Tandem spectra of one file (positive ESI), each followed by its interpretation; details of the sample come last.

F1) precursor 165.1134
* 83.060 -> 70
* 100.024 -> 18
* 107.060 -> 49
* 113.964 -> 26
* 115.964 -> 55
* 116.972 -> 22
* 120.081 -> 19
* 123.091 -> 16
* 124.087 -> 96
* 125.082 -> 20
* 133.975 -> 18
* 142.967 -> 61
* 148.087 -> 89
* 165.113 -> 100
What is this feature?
The ion is C8H13N4+. Estimated probability 1.00. Eluted at 8.0 min.
Assigned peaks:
- 83.060 C4H7N2+ (loss of C4H6N2)
- 107.060 C6H7N2+ (loss of C2H6N2)
- 123.091 C7H11N2+ (loss of CH2N2)
- 124.087 C6H10N3+ (loss of C2H3N)
- 125.082 C5H9N4+ (loss of C3H4)
- 148.087 C8H10N3+ (loss of NH3)
- 165.113 C8H13N4+ precursor

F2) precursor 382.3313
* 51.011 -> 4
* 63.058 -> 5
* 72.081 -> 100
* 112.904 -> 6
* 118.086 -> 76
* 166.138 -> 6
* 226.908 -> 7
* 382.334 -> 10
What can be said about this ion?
C23H44NO3+; most likely C23H43NO3 as [M+H]+. No structure assigned. Likely class: Carboxylic acids and derivatives. Estimated probability 0.94. Eluted at 8.1 min.
Assigned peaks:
- 72.081 C4H10N+
- 118.086 C5H12NO2+
- 382.334 C23H44NO3+ precursor

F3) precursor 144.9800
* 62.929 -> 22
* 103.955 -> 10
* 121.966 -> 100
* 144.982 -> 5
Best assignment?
Unknown. Eluted at 8.2 min.

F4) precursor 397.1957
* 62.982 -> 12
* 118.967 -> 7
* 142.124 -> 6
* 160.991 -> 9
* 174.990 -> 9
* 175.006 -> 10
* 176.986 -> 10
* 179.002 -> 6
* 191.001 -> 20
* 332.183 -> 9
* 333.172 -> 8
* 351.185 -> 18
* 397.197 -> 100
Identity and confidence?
Not annotated. Eluted at 8.2 min.

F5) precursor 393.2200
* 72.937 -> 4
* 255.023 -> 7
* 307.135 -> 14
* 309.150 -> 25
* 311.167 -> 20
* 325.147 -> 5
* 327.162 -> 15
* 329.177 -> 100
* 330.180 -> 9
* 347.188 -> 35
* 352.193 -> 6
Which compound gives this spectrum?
No annotation. Eluted at 8.3 min.

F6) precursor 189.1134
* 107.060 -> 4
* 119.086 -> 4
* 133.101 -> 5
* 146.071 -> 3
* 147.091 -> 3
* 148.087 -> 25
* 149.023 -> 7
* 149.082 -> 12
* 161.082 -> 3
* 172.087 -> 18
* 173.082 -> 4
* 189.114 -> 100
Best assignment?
The ion is C10H13N4+. Estimated probability 0.92. Eluted at 8.3 min.
Assigned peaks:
- 107.060 C6H7N2+ (loss of C4H6N2)
- 146.071 C8H8N3+ (loss of C2H5N)
- 147.091 C9H11N2+ (loss of CH2N2)
- 148.087 C8H10N3+ (loss of C2H3N)
- 149.082 C7H9N4+ (loss of C3H4)
- 161.082 C8H9N4+ (loss of C2H4)
- 172.087 C10H10N3+ (loss of NH3)
- 173.082 C9H9N4+ (loss of CH4)
- 189.114 C10H13N4+ precursor

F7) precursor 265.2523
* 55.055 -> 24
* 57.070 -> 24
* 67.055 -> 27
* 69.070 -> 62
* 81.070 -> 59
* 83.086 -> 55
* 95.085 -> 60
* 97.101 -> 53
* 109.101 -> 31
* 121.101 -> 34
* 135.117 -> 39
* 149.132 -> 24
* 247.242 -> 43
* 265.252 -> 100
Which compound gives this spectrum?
C18H34O2, seen as [M+H-H2O]+: FA 18:1. Compound class: fatty acid. Eluted at 8.4 min.
Assigned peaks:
- 55.055 C4H7+
- 57.070 C4H9+
- 67.055 C5H7+ (loss of C13H26O)
- 69.070 C5H9+ (loss of C13H24O)
- 81.070 C6H9+ (loss of C12H24O)
- 83.086 C6H11+ (loss of C12H22O)
- 95.085 C7H11+ (loss of C11H22O)
- 97.101 C7H13+ (loss of C11H20O)
- 109.101 C8H13+ (loss of C10H20O)
- 121.101 C9H13+ (loss of C9H20O)
- 135.117 C10H15+ (loss of C8H18O)
- 149.132 C11H17+ (loss of C7H16O)
- 247.242 C18H31+ (loss of H2O)
- 265.252 C18H33O+ precursor

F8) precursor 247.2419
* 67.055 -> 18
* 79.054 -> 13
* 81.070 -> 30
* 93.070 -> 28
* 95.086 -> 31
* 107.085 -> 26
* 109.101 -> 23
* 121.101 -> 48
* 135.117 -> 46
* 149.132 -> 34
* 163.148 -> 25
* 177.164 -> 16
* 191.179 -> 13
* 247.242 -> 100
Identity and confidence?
The ion is C18H31+. Estimated probability 1.00. Eluted at 8.4 min.
Assigned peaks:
- 67.055 C5H7+ (loss of C13H24)
- 79.054 C6H7+ (loss of C12H24)
- 81.070 C6H9+ (loss of C12H22)
- 93.070 C7H9+ (loss of C11H22)
- 95.086 C7H11+ (loss of C11H20)
- 107.085 C8H11+ (loss of C10H20)
- 109.101 C8H13+ (loss of C10H18)
- 121.101 C9H13+ (loss of C9H18)
- 135.117 C10H15+ (loss of C8H16)
- 149.132 C11H17+ (loss of C7H14)
- 163.148 C12H19+ (loss of C6H12)
- 177.164 C13H21+ (loss of C5H10)
- 191.179 C14H23+ (loss of C4H8)
- 247.242 C18H31+ precursor

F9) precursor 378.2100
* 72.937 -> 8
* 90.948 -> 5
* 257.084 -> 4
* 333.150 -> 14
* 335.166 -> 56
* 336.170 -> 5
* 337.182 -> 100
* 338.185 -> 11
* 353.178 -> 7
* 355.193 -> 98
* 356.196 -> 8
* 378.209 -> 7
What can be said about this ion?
Not annotated. Eluted at 8.4 min.

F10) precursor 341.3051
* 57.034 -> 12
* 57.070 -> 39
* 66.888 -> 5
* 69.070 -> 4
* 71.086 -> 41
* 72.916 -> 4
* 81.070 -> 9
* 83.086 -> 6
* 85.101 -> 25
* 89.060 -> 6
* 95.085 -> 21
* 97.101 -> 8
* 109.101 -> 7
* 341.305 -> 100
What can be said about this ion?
The ion is C21H41O3+. Likely class: Glycerolipids. Estimated probability 1.00. Eluted at 8.5 min.
Assigned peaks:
- 57.034 C3H5O+
- 57.070 C4H9+
- 69.070 C5H9+
- 71.086 C5H11+
- 81.070 C6H9+
- 83.086 C6H11+
- 85.101 C6H13+
- 95.085 C7H11+
- 97.101 C7H13+
- 109.101 C8H13+
- 341.305 C21H41O3+ precursor

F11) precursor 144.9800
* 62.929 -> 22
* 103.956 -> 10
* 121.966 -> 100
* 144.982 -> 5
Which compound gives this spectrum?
Unassigned. Eluted at 8.7 min.

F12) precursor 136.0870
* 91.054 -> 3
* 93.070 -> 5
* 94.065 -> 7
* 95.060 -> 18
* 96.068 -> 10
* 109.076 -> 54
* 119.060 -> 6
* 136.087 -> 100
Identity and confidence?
The ion is C7H10N3+. Estimated probability 1.00. Eluted at 8.7 min.
Assigned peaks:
- 94.065 C6H8N+ (loss of CH2N2)
- 95.060 C5H7N2+ (loss of C2H3N)
- 109.076 C6H9N2+ (loss of HCN)
- 119.060 C7H7N2+ (loss of NH3)
- 136.087 C7H10N3+ precursor

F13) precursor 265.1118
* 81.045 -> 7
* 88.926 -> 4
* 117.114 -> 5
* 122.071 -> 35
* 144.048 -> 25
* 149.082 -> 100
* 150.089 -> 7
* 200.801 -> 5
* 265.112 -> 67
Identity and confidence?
The ion is C12H17N4OS+. Likely class: Diazines. Estimated probability 1.00. Eluted at 9.1 min.
Assigned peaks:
- 81.045 C4H5N2+ (loss of C8H12N2OS)
- 117.114 C4H13N4+ (loss of C8H4OS)
- 122.071 C6H8N3+ (loss of C6H9NOS)
- 144.048 C6H10NOS+ (loss of C6H7N3)
- 149.082 C7H9N4+ (loss of C5H8OS)
- 265.112 C12H17N4OS+ precursor

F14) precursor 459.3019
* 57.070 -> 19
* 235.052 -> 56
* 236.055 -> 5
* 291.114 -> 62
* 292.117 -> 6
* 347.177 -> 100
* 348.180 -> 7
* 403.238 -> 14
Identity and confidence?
C28H44O3P+; most likely C28H43O3P as [M+H]+. No structure assigned. Likely class: Benzene and substituted derivatives. Estimated probability 0.91. Eluted at 9.2 min.
Chance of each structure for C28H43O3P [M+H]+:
- bis(2,4-ditert-butylphenyl) hydrogen phosphite, CC(C)(C)c1ccc(OP(O)Oc2ccc(C(C)(C)C)cc2C(C)(C)C)c(C(C)(C)C)c1: 0.49
- bis(3,5-ditert-butylphenyl) hydrogen phosphite, CC(C)(C)c1cc(OP(O)Oc2cc(C(C)(C)C)cc(C(C)(C)C)c2)cc(C(C)(C)C)c1: 0.03
- bis(3,4-ditert-butylphenyl) hydrogen phosphite, CC(C)(C)c1ccc(OP(O)Oc2ccc(C(C)(C)C)c(C(C)(C)C)c2)cc1C(C)(C)C: 0.03
- other: 0.45
Assigned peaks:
- 57.070 C4H9+
- 235.052 C12H12O3P+
- 291.114 C16H20O3P+ (loss of C12H24)
- 347.177 C20H28O3P+ (loss of C8H16)

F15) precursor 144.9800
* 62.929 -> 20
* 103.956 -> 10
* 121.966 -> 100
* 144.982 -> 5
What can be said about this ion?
Unassigned. Eluted at 9.2 min.

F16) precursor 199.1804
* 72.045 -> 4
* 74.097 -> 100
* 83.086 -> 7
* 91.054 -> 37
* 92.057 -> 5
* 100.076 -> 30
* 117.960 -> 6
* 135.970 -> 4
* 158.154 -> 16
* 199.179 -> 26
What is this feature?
C11H23N2O+; most likely C11H22N2O as [M+H]+. No structure assigned. Likely class: Organic carbonic acids and derivatives. Estimated probability 0.94. Eluted at 9.3 min.
Chance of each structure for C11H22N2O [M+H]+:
- 3-cyclohexyl-1,1-diethylurea, CCN(CC)C(=O)NC1CCCCC1: 0.38
- other: 0.62
Assigned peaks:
- 72.045 C3H6NO+ (loss of C8H17N)
- 74.097 C4H12N+ (loss of C7H11NO)
- 83.086 C6H11+ (loss of C5H12N2O)
- 91.054 C7H7+ (loss of C4H16N2O)
- 100.076 C5H10NO+ (loss of C6H13N)
- 158.154 C9H20NO+ (loss of C2H3N)
- 199.179 C11H23N2O+ precursor

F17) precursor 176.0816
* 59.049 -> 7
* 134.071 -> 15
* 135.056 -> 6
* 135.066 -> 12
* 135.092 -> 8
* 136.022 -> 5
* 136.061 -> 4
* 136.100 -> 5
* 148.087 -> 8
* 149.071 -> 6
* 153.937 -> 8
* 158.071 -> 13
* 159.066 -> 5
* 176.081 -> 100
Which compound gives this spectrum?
The ion is C9H10N3O+. Estimated probability 0.93. Eluted at 9.3 min.
Assigned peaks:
- 59.049 C3H7O+ (loss of C6H3N3)
- 134.071 C7H8N3+ (loss of C2H2O)
- 135.056 C7H7N2O+ (loss of C2H3N)
- 148.087 C8H10N3+ (loss of CO)
- 149.071 C8H9N2O+ (loss of HCN)
- 158.071 C9H8N3+ (loss of H2O)
- 176.081 C9H10N3O+ precursor

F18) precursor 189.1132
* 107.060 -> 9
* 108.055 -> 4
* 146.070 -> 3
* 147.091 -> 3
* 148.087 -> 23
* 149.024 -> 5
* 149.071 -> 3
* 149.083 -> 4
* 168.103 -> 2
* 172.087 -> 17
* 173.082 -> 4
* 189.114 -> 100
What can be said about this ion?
The ion is C10H13N4+. Estimated probability 0.99. Eluted at 9.4 min.
Assigned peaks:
- 107.060 C6H7N2+ (loss of C4H6N2)
- 108.055 C5H6N3+ (loss of C5H7N)
- 146.070 C8H8N3+ (loss of C2H5N)
- 147.091 C9H11N2+ (loss of CH2N2)
- 148.087 C8H10N3+ (loss of C2H3N)
- 149.083 C7H9N4+ (loss of C3H4)
- 172.087 C10H10N3+ (loss of NH3)
- 173.082 C9H9N4+ (loss of CH4)
- 189.114 C10H13N4+ precursor

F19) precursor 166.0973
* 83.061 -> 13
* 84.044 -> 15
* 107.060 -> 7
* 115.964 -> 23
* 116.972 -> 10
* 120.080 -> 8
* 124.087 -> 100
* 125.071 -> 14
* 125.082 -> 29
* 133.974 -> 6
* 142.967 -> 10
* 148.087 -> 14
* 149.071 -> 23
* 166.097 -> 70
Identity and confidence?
C8H12N3O+; most likely C8H11N3O as [M+H]+. No structure assigned. Estimated probability 0.82. Eluted at 9.5 min.
Chance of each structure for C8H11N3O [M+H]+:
- N-(2,5-dimethylpyrimidin-4-yl)acetamide, CC(=O)Nc1nc(C)ncc1C (in silico): 0.09
- CC(=O)Nc1cnc(C)nc1C (in silico): 0.04
- CC(=O)Nc1nc(C)cnc1C (in silico): 0.04
- other: 0.83
Assigned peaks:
- 83.061 C4H7N2+ (loss of C4H5NO)
- 84.044 C4H6NO+ (loss of C4H6N2)
- 107.060 C6H7N2+ (loss of C2H5NO)
- 124.087 C6H10N3+ (loss of C2H2O)
- 125.071 C6H9N2O+ (loss of C2H3N)
- 148.087 C8H10N3+ (loss of H2O)
- 149.071 C8H9N2O+ (loss of NH3)
- 166.097 C8H12N3O+ precursor

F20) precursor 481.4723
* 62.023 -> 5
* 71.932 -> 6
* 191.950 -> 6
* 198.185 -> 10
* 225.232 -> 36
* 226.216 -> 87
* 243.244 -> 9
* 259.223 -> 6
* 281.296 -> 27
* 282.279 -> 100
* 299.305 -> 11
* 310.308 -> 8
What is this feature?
C30H61N2O2+; most likely C30H60N2O2 as [M+H]+. No structure assigned. Estimated probability 0.95. Eluted at 9.8 min.
Chance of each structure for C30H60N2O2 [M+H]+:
- CCCCCCCCCCCCCCCC(=O)NCCNC(=O)CCCCCCCCCCC (in silico): 0.18
- other: 0.82
Assigned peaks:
- 198.185 C12H24NO+
- 225.232 C14H29N2+
- 226.216 C14H28NO+
- 282.279 C18H36NO+ (loss of C12H25NO)
- 299.305 C18H39N2O+ (loss of C12H22O)

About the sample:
Source given for the study: C57BL/6N
Instrument: Q Exactive
Preparation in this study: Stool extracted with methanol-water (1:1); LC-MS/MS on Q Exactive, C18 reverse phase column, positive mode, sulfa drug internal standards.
Material: control food
Time: surgery
Method: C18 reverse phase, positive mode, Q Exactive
Latitude and longitude as deposited: 42.06 N, 87.67 W
Extract: methanol-water (1:1)
Title: ONR Primary - Stool
Keywords: sleep, GNPS, ONR, Stool, Metabolomics
